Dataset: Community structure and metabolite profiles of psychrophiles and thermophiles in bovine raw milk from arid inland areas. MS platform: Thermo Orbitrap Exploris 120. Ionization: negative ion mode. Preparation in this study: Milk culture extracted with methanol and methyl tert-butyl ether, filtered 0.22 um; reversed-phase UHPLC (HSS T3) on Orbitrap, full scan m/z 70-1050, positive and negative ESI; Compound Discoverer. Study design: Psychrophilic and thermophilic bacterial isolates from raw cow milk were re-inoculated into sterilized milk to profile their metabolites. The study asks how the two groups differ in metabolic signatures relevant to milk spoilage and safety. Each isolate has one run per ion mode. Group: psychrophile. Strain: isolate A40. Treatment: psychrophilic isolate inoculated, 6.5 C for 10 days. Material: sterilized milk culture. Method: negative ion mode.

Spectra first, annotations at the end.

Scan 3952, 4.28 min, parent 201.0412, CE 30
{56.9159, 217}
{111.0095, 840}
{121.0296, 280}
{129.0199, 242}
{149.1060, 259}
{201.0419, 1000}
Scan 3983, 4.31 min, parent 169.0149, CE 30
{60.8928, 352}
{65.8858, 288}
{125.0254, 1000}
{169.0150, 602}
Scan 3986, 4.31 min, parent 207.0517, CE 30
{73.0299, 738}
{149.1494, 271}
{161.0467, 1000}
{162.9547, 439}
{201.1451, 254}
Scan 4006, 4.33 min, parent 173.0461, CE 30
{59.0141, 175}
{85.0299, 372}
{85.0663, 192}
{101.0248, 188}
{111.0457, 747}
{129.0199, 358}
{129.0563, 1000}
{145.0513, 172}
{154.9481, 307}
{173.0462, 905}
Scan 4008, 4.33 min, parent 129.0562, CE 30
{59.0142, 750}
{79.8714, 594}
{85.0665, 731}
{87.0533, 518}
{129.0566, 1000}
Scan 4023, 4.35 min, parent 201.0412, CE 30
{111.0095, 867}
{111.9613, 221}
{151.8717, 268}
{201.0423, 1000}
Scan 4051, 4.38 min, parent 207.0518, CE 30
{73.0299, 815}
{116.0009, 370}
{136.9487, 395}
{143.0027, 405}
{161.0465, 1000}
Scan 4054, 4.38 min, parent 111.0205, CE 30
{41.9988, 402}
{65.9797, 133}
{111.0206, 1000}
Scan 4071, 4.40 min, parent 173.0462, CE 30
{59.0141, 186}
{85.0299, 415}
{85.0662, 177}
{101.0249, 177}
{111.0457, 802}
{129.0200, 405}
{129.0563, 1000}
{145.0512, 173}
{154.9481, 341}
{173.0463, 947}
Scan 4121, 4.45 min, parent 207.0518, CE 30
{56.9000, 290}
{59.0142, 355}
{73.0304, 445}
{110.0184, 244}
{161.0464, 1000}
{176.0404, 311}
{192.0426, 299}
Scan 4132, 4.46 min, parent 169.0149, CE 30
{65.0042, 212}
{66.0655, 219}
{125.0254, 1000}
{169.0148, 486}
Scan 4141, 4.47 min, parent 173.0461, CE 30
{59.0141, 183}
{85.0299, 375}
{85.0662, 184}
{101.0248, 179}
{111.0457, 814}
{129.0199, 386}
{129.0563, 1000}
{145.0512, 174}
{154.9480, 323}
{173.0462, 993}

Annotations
3952 (201.0412): Composition C8H9O6-; not identified further.
Candidates for C8H10O6 [M-H]-, with the chance of each: 6,9-dihydroxy-2,3,6,9-tetrahydro-1,4-dioxecine-5,10-dione, O=C1OCCOC(=O)C(O)C=CC1O, p=0.37 | 2-[2-(2-ethoxy-2-oxoethyl)-3-oxooxiran-2-yl]acetic acid, CCOC(=O)CC1(CC(=O)O)OC1=O, p=0.07 | Ethyl aconitate, CCOC(=O)C=C(CC(=O)O)C(=O)O, p=0.07 | something else, p=0.49
3983 (169.0149): Composition C7H5O5-; not identified further.
3986 (207.0517): Composition C7H11O7-; not identified further. (p = 1.00)
4006 (173.0461): Ion C7H9O5-, likely [M-H]- of C7H10O5; structure open.
Candidates for C7H10O5 [M-H]-, with the chance of each: 2-Oxoheptanedioic acid, O=C(O)CCCCC(=O)C(=O)O, p=0.30 | C=C(C(=O)O)C(O)CCC(=O)O (in silico), p=0.05 | 2-(2-oxoethyl)pentanedioic acid, O=CCC(CCC(=O)O)C(=O)O, p=0.04 | O=C(O)CCC1OC(=O)CC1O (in silico), p=0.03 | something else, p=0.58
4008 (129.0562): Main product ions: 85.0665 C5H9O-, 59.0142 C2H3O2-. Composition C6H9O3-; not identified further. (p = 0.98)
4023 (201.0412): Composition C8H9O6-; not identified further. (p = 0.96).
Candidates for C8H10O6 [M-H]-, with the chance of each: Ethyl aconitate, CCOC(=O)C=C(CC(=O)O)C(=O)O, p=0.14 | COC(=O)C1C2OC2C(O)C2OC21O, p=0.06 | something else, p=0.80
4051 (207.0518): Composition C7H11O7-; not identified further. (p = 1.00)
4054 (111.0205): Composition C4H3N2O2-; not identified further. (p = 0.99).
Candidates for C4H4N2O2 [M-H]-, with the chance of each: Uracil, O=c1cc[nH]c(=O)[nH]1, p=0.22 | something else, p=0.78
4071 (173.0462): Ion C7H9O5-, likely [M-H]- of C7H10O5; structure open.
Candidates for C7H10O5 [M-H]-, with the chance of each: 2-Oxoheptanedioic acid, O=C(O)CCCCC(=O)C(=O)O, p=0.30 | C=C(C(=O)O)C(O)CCC(=O)O (in silico), p=0.05 | 2-(2-oxoethyl)pentanedioic acid, O=CCC(CCC(=O)O)C(=O)O, p=0.04 | O=C(O)CCC1OC(=O)CC1O (in silico), p=0.03 | something else, p=0.58
4121 (207.0518): Composition C7H11O7-; not identified further. (p = 1.00)
4132 (169.0149): Composition C7H5O5-; not identified further.
4141 (173.0461): Ion C7H9O5-, likely [M-H]- of C7H10O5; structure open. (p = 0.99).
Candidates for C7H10O5 [M-H]-, with the chance of each: 2-Oxoheptanedioic acid, O=C(O)CCCCC(=O)C(=O)O, p=0.30 | C=C(C(=O)O)C(O)CCC(=O)O (in silico), p=0.05 | 2-(2-oxoethyl)pentanedioic acid, O=CCC(CCC(=O)O)C(=O)O, p=0.04 | O=C(O)CCC1OC(=O)CC1O (in silico), p=0.03 | something else, p=0.58
